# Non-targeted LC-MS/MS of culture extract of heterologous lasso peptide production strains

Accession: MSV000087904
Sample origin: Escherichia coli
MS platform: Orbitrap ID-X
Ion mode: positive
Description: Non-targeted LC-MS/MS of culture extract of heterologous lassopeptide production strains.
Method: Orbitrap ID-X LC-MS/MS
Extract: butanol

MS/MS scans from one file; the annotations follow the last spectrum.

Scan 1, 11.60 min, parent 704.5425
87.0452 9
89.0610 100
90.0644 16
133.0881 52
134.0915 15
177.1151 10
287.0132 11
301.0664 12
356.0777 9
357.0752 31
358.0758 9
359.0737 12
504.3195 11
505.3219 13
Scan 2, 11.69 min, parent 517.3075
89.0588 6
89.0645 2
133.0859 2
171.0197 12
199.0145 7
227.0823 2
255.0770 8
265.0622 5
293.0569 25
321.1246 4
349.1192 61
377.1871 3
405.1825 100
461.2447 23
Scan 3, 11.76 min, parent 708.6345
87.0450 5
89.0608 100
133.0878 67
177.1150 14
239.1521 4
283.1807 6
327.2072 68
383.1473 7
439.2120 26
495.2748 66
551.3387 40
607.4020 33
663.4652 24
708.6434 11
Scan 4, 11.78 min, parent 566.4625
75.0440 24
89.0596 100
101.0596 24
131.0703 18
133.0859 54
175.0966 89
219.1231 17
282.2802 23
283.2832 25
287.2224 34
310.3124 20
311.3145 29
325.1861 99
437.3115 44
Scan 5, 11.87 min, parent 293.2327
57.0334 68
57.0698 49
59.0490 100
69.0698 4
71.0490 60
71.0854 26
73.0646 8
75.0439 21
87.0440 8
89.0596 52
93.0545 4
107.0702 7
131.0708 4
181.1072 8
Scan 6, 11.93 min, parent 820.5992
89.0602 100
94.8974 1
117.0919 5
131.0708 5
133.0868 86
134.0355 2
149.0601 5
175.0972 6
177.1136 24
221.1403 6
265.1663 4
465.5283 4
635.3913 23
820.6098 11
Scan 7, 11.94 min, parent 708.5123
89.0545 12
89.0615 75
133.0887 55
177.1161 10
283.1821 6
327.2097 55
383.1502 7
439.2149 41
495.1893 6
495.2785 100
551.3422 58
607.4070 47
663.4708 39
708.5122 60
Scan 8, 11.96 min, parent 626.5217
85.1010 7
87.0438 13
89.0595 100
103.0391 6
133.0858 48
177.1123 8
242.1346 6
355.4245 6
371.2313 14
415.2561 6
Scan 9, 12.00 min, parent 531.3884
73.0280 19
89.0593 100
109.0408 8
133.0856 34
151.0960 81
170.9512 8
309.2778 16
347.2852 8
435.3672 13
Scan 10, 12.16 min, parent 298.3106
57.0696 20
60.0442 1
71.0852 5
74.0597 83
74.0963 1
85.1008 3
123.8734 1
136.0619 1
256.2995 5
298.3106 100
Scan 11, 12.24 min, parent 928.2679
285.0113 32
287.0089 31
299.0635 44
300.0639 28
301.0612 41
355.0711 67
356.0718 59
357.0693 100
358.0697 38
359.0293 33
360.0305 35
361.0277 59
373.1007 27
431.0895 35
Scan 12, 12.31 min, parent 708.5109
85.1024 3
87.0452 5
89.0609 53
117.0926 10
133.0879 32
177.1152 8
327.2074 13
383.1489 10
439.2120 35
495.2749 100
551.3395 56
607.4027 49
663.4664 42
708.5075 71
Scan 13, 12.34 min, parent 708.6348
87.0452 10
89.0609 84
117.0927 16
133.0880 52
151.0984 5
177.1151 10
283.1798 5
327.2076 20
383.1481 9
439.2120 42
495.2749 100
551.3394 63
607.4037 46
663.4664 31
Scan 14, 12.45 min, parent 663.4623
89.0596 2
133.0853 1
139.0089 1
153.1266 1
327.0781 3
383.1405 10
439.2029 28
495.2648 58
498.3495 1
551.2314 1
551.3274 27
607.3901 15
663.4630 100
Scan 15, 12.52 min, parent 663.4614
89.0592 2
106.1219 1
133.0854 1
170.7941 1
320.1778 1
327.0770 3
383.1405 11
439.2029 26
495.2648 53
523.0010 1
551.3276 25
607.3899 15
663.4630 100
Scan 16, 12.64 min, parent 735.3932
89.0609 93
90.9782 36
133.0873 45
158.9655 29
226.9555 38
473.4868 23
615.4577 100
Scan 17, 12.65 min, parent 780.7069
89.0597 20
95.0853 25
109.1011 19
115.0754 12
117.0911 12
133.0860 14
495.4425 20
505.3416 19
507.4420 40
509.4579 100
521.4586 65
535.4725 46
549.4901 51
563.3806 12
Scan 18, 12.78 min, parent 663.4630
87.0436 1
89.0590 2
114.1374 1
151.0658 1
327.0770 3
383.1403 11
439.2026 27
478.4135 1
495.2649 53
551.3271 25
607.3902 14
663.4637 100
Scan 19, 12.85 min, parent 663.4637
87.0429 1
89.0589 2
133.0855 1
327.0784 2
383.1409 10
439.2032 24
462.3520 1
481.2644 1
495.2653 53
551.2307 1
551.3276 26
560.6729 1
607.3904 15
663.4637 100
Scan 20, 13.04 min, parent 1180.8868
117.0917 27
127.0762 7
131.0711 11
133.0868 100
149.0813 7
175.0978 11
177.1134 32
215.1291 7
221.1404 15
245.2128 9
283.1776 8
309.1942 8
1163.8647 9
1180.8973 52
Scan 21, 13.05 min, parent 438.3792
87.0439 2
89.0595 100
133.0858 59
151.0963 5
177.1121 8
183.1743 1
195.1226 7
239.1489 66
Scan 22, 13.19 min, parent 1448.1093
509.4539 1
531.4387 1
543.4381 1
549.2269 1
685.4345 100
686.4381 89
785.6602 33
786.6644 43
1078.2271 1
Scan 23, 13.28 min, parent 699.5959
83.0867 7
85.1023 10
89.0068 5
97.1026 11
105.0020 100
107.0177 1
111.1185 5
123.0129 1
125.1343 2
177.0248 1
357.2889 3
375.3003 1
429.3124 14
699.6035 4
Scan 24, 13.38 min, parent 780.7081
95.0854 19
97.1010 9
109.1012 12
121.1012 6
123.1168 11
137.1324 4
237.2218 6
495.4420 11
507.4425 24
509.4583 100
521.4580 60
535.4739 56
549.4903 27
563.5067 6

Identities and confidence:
1 (704.5425): No annotation.
2 (517.3075): Unknown.
3 (708.6345): No confident match or formula.
4 (566.4625): Likely formula C30H60O8 ([M+NH4]+, ion C30H64NO8+).
Peaks: 75.0440 C3H7O2+ | 101.0596 C5H9O2+ | 131.0703 C6H11O3+ | 175.0966 C8H15O4+ | 219.1231 C10H19O5+ | 325.1861 C14H29O8+ | 437.3115 C22H45O8+ loss of C8H19N
5 (293.2327): Likely formula C15H32O5 ([M+H]+, ion C15H33O5+). Class: Glycerolipids. Confidence 1.00.
Peaks: 57.0334 C3H5O+ | 57.0698 C4H9+ | 59.0490 C3H7O+ | 71.0490 C4H7O+ | 71.0854 C5H11+ | 73.0646 C4H9O+ | 75.0439 C3H7O2+ | 87.0440 C4H7O2+ | 89.0596 C4H9O2+ | 107.0702 C4H11O3+ loss of C11H22O2 | 181.1072 C7H17O5+ loss of C8H16
6 (820.5992): Unassigned.
7 (708.5123): Unassigned.
8 (626.5217): Likely formula C33H68O9 ([M+NH4]+, ion C33H72NO9+).
Peaks: 85.1010 C6H13+ | 87.0438 C4H7O2+ | 103.0391 C4H7O3+
9 (531.3884): Likely formula C27H56O8 ([M+Na]+, ion C27H56NaO8+). Another ion of the same compound would help confirm this.
Peaks: 73.0280 C3H5O2+ | 151.0960 C6H15O4+ | 435.3672 C24H51O6+ loss of C3H5NaO2
10 (298.3106): Likely formula C19H39NO ([M+H]+, ion C19H40NO+). Confidence 0.97.
Ranked candidates for C19H39NO [M+H]+: 18% N-hexadecyl-N-methylacetamide, CCCCCCCCCCCCCCCCN(C)C(C)=O | 82% none of these
Peaks: 57.0696 C4H9+ | 71.0852 C5H11+ | 74.0597 C3H8NO+ | 256.2995 C17H38N+ loss of C2H2O | 298.3106 precursor
11 (928.2679): No confident match or formula.
12 (708.5109): Unknown.
13 (708.6348): No annotation.
14 (663.4623): Not annotated.
15 (663.4614): Not annotated.
16 (735.3932): Unknown.
17 (780.7069): [M+NH4]+ of TG 45:1, C48H90O6 (rule-based lipid annotation). Sum composition; the individual chains are not resolved.
Peaks: 95.0853 C7H11+ | 109.1011 C8H13+ | 115.0754 C6H11O2+ | 117.0911 C6H13O2+ | 535.4725 C34H63O4+
18 (663.4630): Not annotated.
19 (663.4637): No annotation.
20 (1180.8868): Not annotated.
21 (438.3792): Likely formula C23H48O6 ([M+NH4]+, ion C23H52NO6+). Class: Organooxygen compounds. Confidence 0.90.
Ranked candidates for C23H48O6 [M+NH4]+: 13% 2-[2-[2-[2-(2-tridecoxyethoxy)ethoxy]ethoxy]ethoxy]ethanol, CCCCCCCCCCCCCOCCOCCOCCOCCOCCO | 8% CCCCCCCCCCCC(C)OCCOCCOCCOCCOCCO (in silico) | 3% CCCCCCCC(CCCCC)OCCOCCOCCOCCOCCO | 76% none of these
Peaks: 151.0963 C6H15O4+ | 195.1226 C8H19O5+ | 239.1489 C10H23O6+ loss of C13H29N
22 (1448.1093): No annotation.
23 (699.5959): Unassigned.
24 (780.7081): triacylglycerol; TG 45:1; C48H90O6; [M+NH4]+.
Peaks: 95.0854 C7H11+ | 97.1010 C7H13+ | 109.1012 C8H13+ | 121.1012 C9H13+ | 123.1168 C9H15+ | 137.1324 C10H17+ | 237.2218 C16H29O+
